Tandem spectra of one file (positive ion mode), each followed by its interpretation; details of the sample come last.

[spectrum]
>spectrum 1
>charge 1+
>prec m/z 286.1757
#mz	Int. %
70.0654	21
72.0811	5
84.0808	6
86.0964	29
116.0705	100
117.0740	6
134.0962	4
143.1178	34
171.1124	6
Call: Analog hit: Valylproline | CC(C)C(N)C(=O)N1CCCC1C(=O)O | [M+H]+ | delta +71.0371 | +C3H5NO. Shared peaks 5, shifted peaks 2. Ion C13H24N3O4+, neutral C13H23N3O4. The formula is firmer than the structure. Retention time: 1.8 min.
Fragment ions: 70.0654 C4H8N+; 72.0811 C4H10N+; 84.0808 C5H10N+; 86.0964 C5H12N+; 116.0705 C5H10NO2+; 143.1178 C7H15N2O+

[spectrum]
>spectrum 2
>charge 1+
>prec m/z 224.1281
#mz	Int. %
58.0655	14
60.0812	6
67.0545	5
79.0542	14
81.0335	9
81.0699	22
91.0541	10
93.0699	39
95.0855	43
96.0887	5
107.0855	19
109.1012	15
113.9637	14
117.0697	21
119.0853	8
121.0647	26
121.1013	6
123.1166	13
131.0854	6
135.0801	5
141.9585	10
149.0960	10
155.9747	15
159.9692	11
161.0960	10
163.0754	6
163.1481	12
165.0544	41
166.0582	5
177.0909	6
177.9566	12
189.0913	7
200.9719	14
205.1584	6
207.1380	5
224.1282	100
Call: The ion is C12H18NO3+. Retention time: 2.1 min.
Fragment ions: 58.0655 C3H8N+; 60.0812 C3H10N+; 67.0545 C5H7+; 79.0542 C6H7+; 81.0335 C5H5O+; 81.0699 C6H9+; 91.0541 C7H7+; 93.0699 C7H9+; 95.0855 C7H11+; 107.0855 C8H11+; 109.1012 C8H13+; 117.0697 C9H9+; 119.0853 C9H11+; 121.0647 C8H9O+; 121.1013 C9H13+; 123.1166 C9H15+; 131.0854 C10H11+; 135.0801 C9H11O+; 149.0960 C10H13O+; 161.0960 C11H13O+; 163.0754 C10H11O2+; 165.0544 C9H9O3+; 177.0909 C11H13O2+; 189.0913 C12H13O2+; 224.1282 C12H18NO3+ (precursor)

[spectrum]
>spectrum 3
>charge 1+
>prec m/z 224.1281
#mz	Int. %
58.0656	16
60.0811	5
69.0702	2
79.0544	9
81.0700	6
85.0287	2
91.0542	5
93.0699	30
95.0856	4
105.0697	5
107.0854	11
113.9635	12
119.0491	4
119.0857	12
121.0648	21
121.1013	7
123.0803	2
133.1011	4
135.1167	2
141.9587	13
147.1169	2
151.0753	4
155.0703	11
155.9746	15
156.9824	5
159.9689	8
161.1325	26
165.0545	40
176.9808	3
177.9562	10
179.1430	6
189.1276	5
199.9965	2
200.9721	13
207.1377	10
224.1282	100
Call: The ion is C12H18NO3+. Retention time: 1.8 min.
Fragment ions: 58.0656 C3H8N+; 60.0811 C3H10N+; 69.0702 C5H9+; 79.0544 C6H7+; 81.0700 C6H9+; 85.0287 C4H5O2+; 91.0542 C7H7+; 93.0699 C7H9+; 95.0856 C7H11+; 105.0697 C8H9+; 107.0854 C8H11+; 119.0491 C8H7O+; 119.0857 C9H11+; 121.0648 C8H9O+; 121.1013 C9H13+; 123.0803 C8H11O+; 133.1011 C10H13+; 135.1167 C10H15+; 147.1169 C11H15+; 151.0753 C9H11O2+; 155.0703 C8H11O3+; 165.0545 C9H9O3+; 224.1282 C12H18NO3+ (precursor)

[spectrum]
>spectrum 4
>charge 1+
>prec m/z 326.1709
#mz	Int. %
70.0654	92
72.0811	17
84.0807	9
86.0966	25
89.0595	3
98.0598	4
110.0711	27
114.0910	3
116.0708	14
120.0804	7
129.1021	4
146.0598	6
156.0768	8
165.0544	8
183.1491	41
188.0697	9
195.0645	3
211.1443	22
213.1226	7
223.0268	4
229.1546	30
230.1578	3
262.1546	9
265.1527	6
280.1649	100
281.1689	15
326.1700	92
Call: Ion C15H24N3O5+, likely [M+H]+ of C15H23N3O5; structure open. Retention time: 1.7 min.
Fragment ions: 70.0654 C4H8N+; 72.0811 C4H10N+; 84.0807 C5H10N+; 86.0966 C5H12N+; 110.0711 C5H8N3+; 116.0708 C5H10NO2+; 120.0804 C8H10N+; 146.0598 C9H8NO+; 156.0768 C6H10N3O2+; 165.0544 C9H9O3+; 183.1491 C10H19N2O+; 211.1443 C11H19N2O2+; 213.1226 C10H17N2O3+; 229.1546 C11H21N2O3+; 262.1546 C14H20N3O2+; 265.1527 C14H21N2O3+; 280.1649 C14H22N3O3+; 326.1700 C15H24N3O5+ (precursor)

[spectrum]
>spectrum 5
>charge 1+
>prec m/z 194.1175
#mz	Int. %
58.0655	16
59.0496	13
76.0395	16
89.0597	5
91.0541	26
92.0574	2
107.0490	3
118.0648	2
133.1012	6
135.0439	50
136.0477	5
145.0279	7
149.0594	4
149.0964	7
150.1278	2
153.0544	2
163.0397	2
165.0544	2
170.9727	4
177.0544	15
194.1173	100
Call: The ion is C11H16NO2+. Retention time: 1.9 min.
Fragment ions: 58.0655 C3H8N+; 59.0496 C3H7O+; 76.0395 C2H6NO2+; 91.0541 C7H7+; 107.0490 C7H7O+; 118.0648 C8H8N+; 133.1012 C10H13+; 135.0439 C8H7O2+; 149.0594 C9H9O2+; 149.0964 C10H13O+; 150.1278 C10H16N+; 194.1173 C11H16NO2+ (precursor)

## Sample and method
Organism: Mus musculus
Instrument: Q Exactive
Strain: C57BL/6N
Material: feces
Method: C18 UHPLC, Q Exactive, positive mode
Project: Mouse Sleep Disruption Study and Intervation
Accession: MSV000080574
